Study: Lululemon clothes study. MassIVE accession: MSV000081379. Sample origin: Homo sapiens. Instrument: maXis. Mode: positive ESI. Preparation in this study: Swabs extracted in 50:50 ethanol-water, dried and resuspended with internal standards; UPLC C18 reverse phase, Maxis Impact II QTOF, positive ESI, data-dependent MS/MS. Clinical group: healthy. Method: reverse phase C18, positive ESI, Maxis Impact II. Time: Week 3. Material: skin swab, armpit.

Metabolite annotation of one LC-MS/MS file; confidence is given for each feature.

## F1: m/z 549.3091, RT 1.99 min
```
111.081 ... 22 <C7H11O+>
129.065 ... 11 <C5H9N2O2+>
130.049 ... 5 <C5H8NO3+>
147.076 ... 13 <C5H11N2O3+>
240.124 ... 6 <C12H18NO4+>
257.150 ... 94 <C12H21N2O4+>
258.153 ... 11
275.160 ... 100 <C12H23N2O5+>
276.163 ... 9
```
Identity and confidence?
Composition C24H45N4O10+; not identified further.

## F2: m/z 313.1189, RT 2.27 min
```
85.971 ... 4 <C2NOS+>
86.096 ... 5 <C5H12N+>
90.987 ... 5
91.055 ... 40 <C7H7+>
105.070 ... 22 <C8H9+>
116.019 ... 7
117.070 ... 45 <C9H9+ (loss of C5H12N2O4S)>
117.094 ... 4
127.037 ... 4 <C6H7O3+ (loss of C8H14N2OS)>
135.080 ... 44 <C9H11O+ (loss of C5H10N2O3S)>
144.014 ... 4
149.058 ... 12 <C9H9O2+ (loss of C5H12N2O2S)>
157.078 ... 4
162.022 ... 54 <C5H8NO3S+ (loss of C9H13NO)>
163.024 ... 6
176.077 ... 5
179.047 ... 100
180.047 ... 10 <C9H10NOS+ (loss of C5H11NO3)>
181.043 ... 5 <C8H9N2OS+ (loss of C6H12O3)>
267.076 ... 4
295.014 ... 4
295.079 ... 4
295.130 ... 5
296.098 ... 4 <C14H18NO4S+ (loss of NH3)>
311.150 ... 5
313.121 ... 29 <precursor>
```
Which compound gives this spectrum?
Likely formula C14H20N2O4S ([M+H]+, ion C14H21N2O4S+).

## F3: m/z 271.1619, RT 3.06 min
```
84.045 ... 6 <C4H6NO+ (loss of C9H17NO3)>
97.101 ... 18 <C7H13+ (loss of C6H10N2O4)>
101.070 ... 14 <C4H9N2O+ (loss of C9H14O3)>
102.055 ... 8 <C4H8NO2+ (loss of C9H15NO2)>
125.095 ... 34 <C8H13O+ (loss of C5H10N2O3)>
129.066 ... 20 <C5H9N2O2+ (loss of C8H14O2)>
130.050 ... 100 <C5H8NO3+ (loss of C8H15NO)>
131.053 ... 10
142.121 ... 11 <C8H16NO+ (loss of C5H7NO3)>
147.077 ... 50 <C5H11N2O3+ (loss of C8H12O)>
148.083 ... 8
173.057 ... 6 <C6H9N2O4+ (loss of C7H14)>
180.133 ... 6
225.159 ... 9 <C12H21N2O2+ (loss of CH2O2)>
253.154 ... 6 <C13H21N2O3+ (loss of H2O)>
254.138 ... 17 <C13H20NO4+ (loss of NH3)>
271.165 ... 96 <precursor>
```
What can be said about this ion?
Composition C13H23N2O4+; not identified further. Likely class: Carboxylic acids and derivatives.

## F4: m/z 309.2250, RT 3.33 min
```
99.080 ... 4 <C6H11O+>
117.091 ... 100 <C6H13O2+ (loss of C9H20O4)>
118.095 ... 6
135.100 ... 4 <C6H15O3+ (loss of C9H18O3)>
175.132 ... 30 <C9H19O3+ (loss of C6H14O3)>
176.135 ... 6
193.144 ... 7 <C9H21O4+ (loss of C6H12O2)>
233.173 ... 9 <C12H25O4+ (loss of C3H8O2)>
251.184 ... 6 <C12H27O5+ (loss of C3H6O)>
309.227 ... 48 <precursor>
```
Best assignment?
Likely formula C15H32O6 ([M+H]+, ion C15H33O6+). Likely class: Organooxygen compounds.
Possible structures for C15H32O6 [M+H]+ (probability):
- PPG (5), CC(O)COC(C)COC(C)COC(C)COC(C)CO: 20%
- OCCCOCCCOCCCOCCCOCCCO: 10%
- CC(O)COCC(C)OC(C)COCC(C)OC(C)CO: 8%
- CC(O)COC(C)COCC(C)OCC(C)OCC(C)O: 5%
- CC(O)COCC(C)OCC(C)OCC(C)OCC(C)O (in silico): 3%
- something else: 54%

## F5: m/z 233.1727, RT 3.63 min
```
81.071 ... 12 <C6H9+ (loss of C6H16O4)>
99.081 ... 100 <C6H11O+ (loss of C6H14O3)>
99.108 ... 10
100.082 ... 9
100.113 ... 10
101.059 ... 10 <C5H9O2+ (loss of C7H16O2)>
101.095 ... 41 <C6H13O+ (loss of C6H12O3)>
115.078 ... 25
117.089 ... 18 <C6H13O2+ (loss of C6H12O2)>
135.103 ... 7 <C6H15O3+ (loss of C6H10O)>
157.123 ... 91 <C9H17O2+ (loss of C3H8O2)>
157.800 ... 4
157.945 ... 5
163.838 ... 4
173.075 ... 9
175.116 ... 10
175.132 ... 21 <C9H19O3+ (loss of C3H6O)>
190.057 ... 11
191.110 ... 8
197.008 ... 10
211.110 ... 8
214.113 ... 8
215.107 ... 7
215.175 ... 9
216.175 ... 9
225.078 ... 9
233.173 ... 38 <precursor>
```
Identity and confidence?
Composition C12H25O4+; not identified further.

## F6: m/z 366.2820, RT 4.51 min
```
99.080 ... 12 <C6H11O+>
101.093 ... 7
115.075 ... 15 <C6H11O2+>
116.080 ... 7
117.076 ... 7
117.093 ... 10
125.099 ... 7
130.088 ... 6
131.076 ... 7
151.116 ... 6
157.122 ... 57 <C9H17O2+>
158.125 ... 14
175.136 ... 12
193.144 ... 6 <C9H21O4+ (loss of C9H19NO2)>
215.162 ... 26
224.087 ... 6
233.175 ... 17 <C12H25O4+ (loss of C6H15NO2)>
253.179 ... 8 <C15H25O3+ (loss of C3H15NO3)>
265.148 ... 7
273.180 ... 7
291.220 ... 11
324.946 ... 10
330.947 ... 7
349.222 ... 13
349.258 ... 100 <C18H37O6+ (loss of NH3)>
350.267 ... 23
364.314 ... 7
366.285 ... 24 <precursor>
```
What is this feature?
Likely formula C18H36O6 ([M+NH4]+, ion C18H40NO6+).
Possible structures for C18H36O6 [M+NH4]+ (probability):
- CC1COC(C)COC(C)COC(C)COC(C)COC(C)CO1: 8%
- 1,5,9,13,17,21-hexaoxacyclotetracosane, C1COCCCOCCCOCCCOCCCOCCCOC1: 4%
- C=CCOCC(C)OCC(C)OCC(C)OCC(C)OCC(C)O: 3%
- something else: 85%

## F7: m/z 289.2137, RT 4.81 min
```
83.092 ... 19
99.080 ... 27 <C6H11O+ (loss of C13H18O)>
110.066 ... 21
113.061 ... 40 <C6H9O2+ (loss of C13H20)>
114.064 ... 48
143.079 ... 17
157.123 ... 52 <C9H17O2+ (loss of C10H12)>
159.116 ... 19 <C12H15+ (loss of C7H14O2)>
173.132 ... 19 <C13H17+ (loss of C6H12O2)>
174.139 ... 18
183.119 ... 19
184.123 ... 22
188.155 ... 20
189.054 ... 18
196.123 ... 17
197.058 ... 17
197.137 ... 40
198.150 ... 24
211.147 ... 20 <C16H19+ (loss of C3H10O2)>
213.162 ... 25 <C16H21+ (loss of C3H8O2)>
225.163 ... 36 <C17H21+ (loss of C2H8O2)>
231.174 ... 24 <C16H23O+ (loss of C3H6O)>
253.196 ... 100 <C19H25+ (loss of 2 H2O)>
254.245 ... 18
261.150 ... 17
271.208 ... 58 <C19H27O+ (loss of H2O)>
272.263 ... 19
289.213 ... 36 <precursor>
```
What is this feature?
Composition C19H29O2+; not identified further.
Possible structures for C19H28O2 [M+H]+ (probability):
- Dehydroepiandrosterone, CC12CCC3C(CC=C4CC(O)CCC43C)C1CCC2=O: 10%
- something else: 90%

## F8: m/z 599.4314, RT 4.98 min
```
101.095 ... 6 <C6H13O+>
115.077 ... 13 <C6H11O2+>
117.092 ... 85 <C6H13O2+>
118.096 ... 8
135.103 ... 4 <C6H15O3+>
175.133 ... 100 <C9H19O3+>
176.134 ... 7
177.135 ... 5
193.140 ... 6
231.153 ... 5
233.175 ... 53 <C12H25O4+>
234.177 ... 10
251.184 ... 5 <C12H27O5+>
291.216 ... 31 <C15H31O5+>
292.216 ... 6
309.226 ... 15 <C15H33O6+>
349.260 ... 17 <C18H37O6+>
350.262 ... 4
367.263 ... 4
407.299 ... 4 <C21H43O7+ (loss of C9H20O4)>
425.313 ... 5 <C21H45O8+ (loss of C9H18O3)>
541.389 ... 5 <C27H57O10+ (loss of C3H6O)>
599.440 ... 57 <precursor>
```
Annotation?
PPG (10), CC(O)COC(C)COC(C)COC(C)COC(C)COC(C)COC(C)COC(C)COC(C)COC(C)CO or a close isomer (C30H62O11, [M+H]+).
Possible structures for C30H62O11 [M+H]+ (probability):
- PPG (10), CC(O)COC(C)COC(C)COC(C)COC(C)COC(C)COC(C)COC(C)COC(C)COC(C)CO: 43%
- CC(O)COC(C)COC(C)COC(C)COC(C)COCC(C)OCC(C)OCC(C)OCC(C)OCC(C)O: 13%
- something else: 44%

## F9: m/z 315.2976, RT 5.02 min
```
149.061 ... 5
254.247 ... 100 <C16H32NO+ (loss of C2H7NO)>
255.251 ... 24
298.274 ... 12 <C18H36NO2+ (loss of NH3)>
299.269 ... 5 <C17H35N2O2+ (loss of CH4)>
313.197 ... 12
315.299 ... 65 <precursor>
```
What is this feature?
Likely formula C18H38N2O2 ([M+H]+, ion C18H39N2O2+).
Possible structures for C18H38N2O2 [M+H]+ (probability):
- N-[2-(2-hydroxyethylamino)ethyl]tetradecanamide, CCCCCCCCCCCCCC(=O)NCCNCCO: 30%
- N-(2-aminoethyl)-N-(2-hydroxyethyl)tetradecanamide, CCCCCCCCCCCCCC(=O)N(CCN)CCO: 7%
- something else: 63%

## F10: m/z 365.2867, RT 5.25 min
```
99.079 ... 5 <C6H11O+>
101.096 ... 11 <C6H13O+>
115.072 ... 5
115.111 ... 79 <C7H15O+>
116.115 ... 16
117.091 ... 26 <C6H13O2+>
118.095 ... 6
165.046 ... 17
173.152 ... 100 <C10H21O2+ (loss of C9H20O4)>
174.158 ... 9
175.132 ... 13 <C9H19O3+ (loss of C10H22O3)>
175.159 ... 7
231.194 ... 11 <C13H27O3+ (loss of C6H14O3)>
232.197 ... 8
251.182 ... 5
349.260 ... 6 <C18H37O6+ (loss of CH4)>
363.328 ... 5
365.288 ... 44 <precursor>
```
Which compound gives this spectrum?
Likely formula C19H40O6 ([M+H]+, ion C19H41O6+).
Possible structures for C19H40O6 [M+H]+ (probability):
- CC(C)COC(C)COC(C)COC(C)COC(C)COC(C)CO: 9%
- CCCCOC(C)COC(C)COC(C)COC(C)COC(C)CO: 8%
- 5,8,11,14-tetramethyl-4,7,10,13,16-pentaoxaicosan-2-ol, CCCCOCC(C)OCC(C)OCC(C)OCC(C)OCC(C)O: 7%
- something else: 76%

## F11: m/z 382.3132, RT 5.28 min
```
115.112 ... 34 <C7H15O+>
117.091 ... 10 <C6H13O2+>
173.153 ... 73 <C10H21O2+>
174.158 ... 9
175.131 ... 12 <C9H19O3+>
231.195 ... 9
233.174 ... 4
365.290 ... 100 <C19H41O6+ (loss of NH3)>
366.293 ... 25
367.294 ... 7
```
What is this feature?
Likely formula C19H40O6 ([M+NH4]+, ion C19H44NO6+). Likely class: Organooxygen compounds.
Possible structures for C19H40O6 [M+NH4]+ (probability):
- 5,8,11,14-tetramethyl-4,7,10,13,16-pentaoxaicosan-2-ol, CCCCOCC(C)OCC(C)OCC(C)OCC(C)OCC(C)O: 47%
- CCCCOC(C)COC(C)COC(C)COC(C)COC(C)CO: 11%
- CC(C)COC(C)COC(C)COC(C)COC(C)COC(C)CO: 9%
- something else: 33%

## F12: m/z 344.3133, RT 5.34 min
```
95.088 ... 5
225.221 ... 5 <C15H29O+ (loss of C5H13NO2)>
240.231 ... 15 <C15H30NO+ (loss of C5H12O2)>
241.233 ... 4
242.247 ... 8 <C15H32NO+ (loss of C5H10O2)>
263.271 ... 4 <C19H35+ (loss of CH7NO3)>
278.282 ... 23 <C19H36N+ (loss of CH6O3)>
290.280 ... 5
306.277 ... 9
308.294 ... 100 <C20H38NO+ (loss of 2 H2O)>
309.295 ... 18
310.303 ... 5
326.305 ... 29 <C20H40NO2+ (loss of H2O)>
327.308 ... 9
344.316 ... 25 <precursor>
```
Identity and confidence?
Composition C20H42NO3+; not identified further.

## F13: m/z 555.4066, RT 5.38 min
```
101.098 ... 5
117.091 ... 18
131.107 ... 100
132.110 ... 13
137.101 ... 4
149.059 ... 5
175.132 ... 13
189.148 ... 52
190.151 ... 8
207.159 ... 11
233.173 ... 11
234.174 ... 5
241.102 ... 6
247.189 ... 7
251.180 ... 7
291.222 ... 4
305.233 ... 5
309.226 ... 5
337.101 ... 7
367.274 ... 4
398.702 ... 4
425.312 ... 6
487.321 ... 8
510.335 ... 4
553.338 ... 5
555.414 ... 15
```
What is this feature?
No confident match or formula.

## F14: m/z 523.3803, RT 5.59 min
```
99.080 ... 37 <C6H11O+>
100.084 ... 8
101.097 ... 14 <C6H13O+>
115.075 ... 18 <C6H11O2+>
117.091 ... 13 <C6H13O2+>
157.122 ... 100 <C9H17O2+>
158.126 ... 12
159.138 ... 6 <C9H19O2+>
175.132 ... 12 <C9H19O3+>
215.165 ... 39 <C12H23O3+>
216.162 ... 9
233.173 ... 7 <C12H25O4+>
251.184 ... 4 <C12H27O5+>
252.187 ... 4
273.206 ... 9 <C15H29O4+>
309.225 ... 4 <C15H33O6+>
523.384 ... 11 <precursor>
```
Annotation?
Likely formula C27H54O9 ([M+H]+, ion C27H55O9+).
Possible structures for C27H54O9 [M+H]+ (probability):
- C=CCOCC(C)OCC(C)OCC(C)OCC(C)OCC(C)OCC(C)OCC(C)OCC(C)O (in silico): 14%
- C=CCOC(C)COC(C)COC(C)COC(C)COC(C)COC(C)COC(C)COC(C)CO (in silico): 4%
- something else: 82%

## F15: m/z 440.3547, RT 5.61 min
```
115.112 ... 40 <C7H15O+>
117.090 ... 11 <C6H13O2+>
173.153 ... 66 <C10H21O2+>
174.157 ... 8
175.132 ... 7 <C9H19O3+>
191.161 ... 5
231.194 ... 17 <C13H27O3+>
251.181 ... 4
423.332 ... 100 <C22H47O7+ (loss of NH3)>
424.334 ... 35
425.338 ... 6
440.358 ... 33 <precursor>
```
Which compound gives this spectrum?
Likely formula C22H46O7 ([M+NH4]+, ion C22H50NO7+).
Possible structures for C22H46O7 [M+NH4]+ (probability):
- CCCCOCC(C)OCC(C)OCC(C)OCC(C)OCC(C)OCC(C)O: 42%
- CCCCOC(C)COC(C)COC(C)COC(C)COC(C)COC(C)CO: 18%
- CC(C)COC(C)COC(C)COC(C)COC(C)COC(C)COC(C)CO: 9%
- something else: 31%

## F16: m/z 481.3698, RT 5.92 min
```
101.097 ... 23 <C6H13O+>
115.076 ... 5 <C6H11O2+>
115.113 ... 90 <C7H15O+>
116.116 ... 11
117.091 ... 28 <C6H13O2+>
118.098 ... 4
157.072 ... 5
159.136 ... 5
173.153 ... 100 <C10H21O2+>
174.156 ... 15
175.131 ... 16 <C9H19O3+>
176.130 ... 4
191.165 ... 7 <C10H23O3+>
231.195 ... 36 <C13H27O3+>
232.201 ... 8
233.175 ... 9 <C12H25O4+>
249.206 ... 5 <C13H29O4+>
251.186 ... 7 <C12H27O5+>
261.132 ... 5 <C12H21O6+>
289.239 ... 6 <C16H33O4+ (loss of C9H20O4)>
291.218 ... 5 <C15H31O5+ (loss of C10H22O3)>
309.231 ... 4
365.290 ... 5 <C19H41O6+ (loss of C6H12O2)>
481.374 ... 23 <precursor>
```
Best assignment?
Likely formula C25H52O8 ([M+H]+, ion C25H53O8+). Likely class: Organooxygen compounds.
Possible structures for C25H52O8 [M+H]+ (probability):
- CCCCOCC(C)OCC(C)OCC(C)OCC(C)OCC(C)OCC(C)OCC(C)O: 15%
- CC(C)COC(C)COC(C)COC(C)COC(C)COC(C)COC(C)COC(C)CO: 15%
- CCCCOC(C)COC(C)COC(C)COC(C)COC(C)COC(C)COC(C)CO: 6%
- CCC(C)OCC(C)OCC(C)OCC(C)OCC(C)OCC(C)OCC(C)OCC(C)O: 4%
- something else: 60%

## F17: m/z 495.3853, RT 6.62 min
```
81.033 ... 7 <C5H5O+>
89.059 ... 58 <C4H9O2+>
99.113 ... 8
111.117 ... 7 <C8H15+>
113.132 ... 11 <C8H17+>
117.088 ... 11
133.085 ... 63 <C6H13O3+>
134.088 ... 8
135.100 ... 9
169.196 ... 8 <C12H25+>
177.112 ... 41 <C8H17O4+>
178.115 ... 18
187.122 ... 8
195.119 ... 6
213.223 ... 12 <C14H29O+>
221.137 ... 12 <C10H21O5+>
237.128 ... 6
239.147 ... 19 <C10H23O6+>
257.248 ... 15 <C16H33O2+>
258.280 ... 7
301.273 ... 36 <C18H37O3+ (loss of C8H18O5)>
302.279 ... 7
327.200 ... 34 <C14H31O8+ (loss of C12H24)>
328.195 ... 8
363.272 ... 6 <C19H39O6+ (loss of C7H16O2)>
451.357 ... 9
493.813 ... 10
495.386 ... 100 <precursor>
```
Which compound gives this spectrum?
Likely formula C26H54O8 ([M+H]+, ion C26H55O8+).
Possible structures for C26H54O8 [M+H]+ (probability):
- Dodecylheptaglycol, CCCCCCCCCCCCOCCOCCOCCOCCOCCOCCOCCO: 48%
- something else: 52%

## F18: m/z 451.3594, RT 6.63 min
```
85.100 ... 14 <C6H13+>
89.026 ... 8
89.059 ... 64
107.071 ... 6 <C4H11O3+>
111.119 ... 6
113.135 ... 10
115.112 ... 9 <C7H15O+>
117.090 ... 12 <C6H13O2+>
133.085 ... 78
145.100 ... 7 <C11H13+>
151.098 ... 6 <C6H15O4+>
169.193 ... 11 <C12H25+>
177.113 ... 43
195.119 ... 11
196.122 ... 6
213.218 ... 14
213.244 ... 6
221.137 ... 19
245.175 ... 6 <C13H25O4+>
257.245 ... 32 <C16H33O2+ (loss of C8H18O5)>
258.249 ... 9
283.174 ... 60 <C12H27O7+ (loss of C12H24)>
284.181 ... 12
285.176 ... 7
301.271 ... 27 <C18H37O3+ (loss of C6H14O4)>
364.314 ... 7
407.332 ... 9
451.362 ... 100 <precursor>
```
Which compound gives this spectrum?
Likely formula C24H50O7 ([M+H]+, ion C24H51O7+). Likely class: Organooxygen compounds.
Possible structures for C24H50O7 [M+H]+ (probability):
- Hexaethylene glycol monododecyl ether, CCCCCCCCCCCCOCCOCCOCCOCCOCCOCCO: 46%
- something else: 54%

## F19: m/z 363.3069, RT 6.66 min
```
85.032 ... 3
85.104 ... 6
89.060 ... 28
91.075 ... 3
107.071 ... 10
113.061 ... 3
113.136 ... 3
133.086 ... 49
134.087 ... 4
135.121 ... 3
151.097 ... 9 <C6H15O4+>
158.998 ... 3
177.075 ... 4
177.112 ... 14
178.117 ... 6
194.972 ... 3
195.122 ... 80 <C8H19O5+ (loss of C12H24)>
196.126 ... 3
201.129 ... 4
213.220 ... 10 <C14H29O+ (loss of C6H14O4)>
257.246 ... 10 <C16H33O2+ (loss of C4H10O3)>
323.281 ... 3
363.309 ... 100 <precursor>
```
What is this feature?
C20H42O5, [M+H]+: 3,6,9,12-Tetraoxatetracosan-1-ol or an isomer (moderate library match). CCCCCCCCCCCCOCCOCCOCCOCCO The spectrum does not place double bonds or branches.

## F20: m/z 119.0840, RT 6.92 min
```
90.997 ... 5
91.053 ... 27 <C7H7+ (loss of C2H4)>
91.094 ... 5
92.885 ... 7
119.086 ... 100 <precursor>
```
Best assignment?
Composition C9H11+; not identified further. May be an in-source fragment.

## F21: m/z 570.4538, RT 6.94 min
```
89.060 ... 9 <C4H9O2+>
111.119 ... 2
113.134 ... 2 <C8H17+>
117.089 ... 5 <C6H13O2+>
127.151 ... 2
133.086 ... 12 <C6H13O3+>
177.111 ... 14 <C8H17O4+>
178.113 ... 3
183.210 ... 4 <C13H27+>
227.234 ... 3 <C15H31O+>
236.042 ... 2
261.105 ... 2
271.259 ... 11
272.260 ... 2
315.284 ... 2
316.292 ... 3
371.227 ... 6 <C16H35O9+ (loss of C13H29N)>
425.785 ... 2
509.404 ... 2 <C27H57O8+ (loss of C2H7NO)>
510.398 ... 2 <C26H56NO8+ (loss of C3H8O)>
553.344 ... 4
553.430 ... 43 <C29H61O9+ (loss of NH3)>
554.434 ... 15
555.354 ... 3
555.434 ... 2
568.437 ... 2
570.457 ... 100 <precursor>
```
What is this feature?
Likely formula C29H60O9 ([M+NH4]+, ion C29H64NO9+).
Possible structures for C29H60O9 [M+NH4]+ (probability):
- CCCCCCCCCCCCCOCCOCCOCCOCCOCCOCCOCCOCCO: 33%
- CC(C)CCCCCCCCCCOCCOCCOCCOCCOCCOCCOCCOCCO: 7%
- something else: 60%

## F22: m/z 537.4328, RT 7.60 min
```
89.059 ... 20
101.094 ... 12
115.075 ... 19 <C6H11O2+>
115.111 ... 23 <C7H15O+>
117.091 ... 85 <C6H13O2+>
118.094 ... 15
133.084 ... 50
173.152 ... 29 <C10H21O2+>
175.131 ... 74 <C9H19O3+>
176.133 ... 17
177.111 ... 23
211.239 ... 12
221.137 ... 9
223.063 ... 19
225.042 ... 13
233.173 ... 40 <C12H25O4+>
285.004 ... 11
299.058 ... 15
299.295 ... 14 <C19H39O2+>
327.199 ... 30 <C14H31O8+>
328.205 ... 9
349.256 ... 14 <C18H37O6+ (loss of C11H24O2)>
355.068 ... 38
357.068 ... 10
371.100 ... 39
372.100 ... 12
373.095 ... 10
537.434 ... 100 <precursor>
```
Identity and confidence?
Likely formula C29H60O8 ([M+H]+, ion C29H61O8+).
Possible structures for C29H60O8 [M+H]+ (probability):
- CCCCCCCCCCCCCCCOCCOCCOCCOCCOCCOCCOCCO: 26%
- CC(C)CCCC(C)CCCC(C)CCOCCOCCOCCOCCOCCOCCOCCO: 4%
- something else: 70%
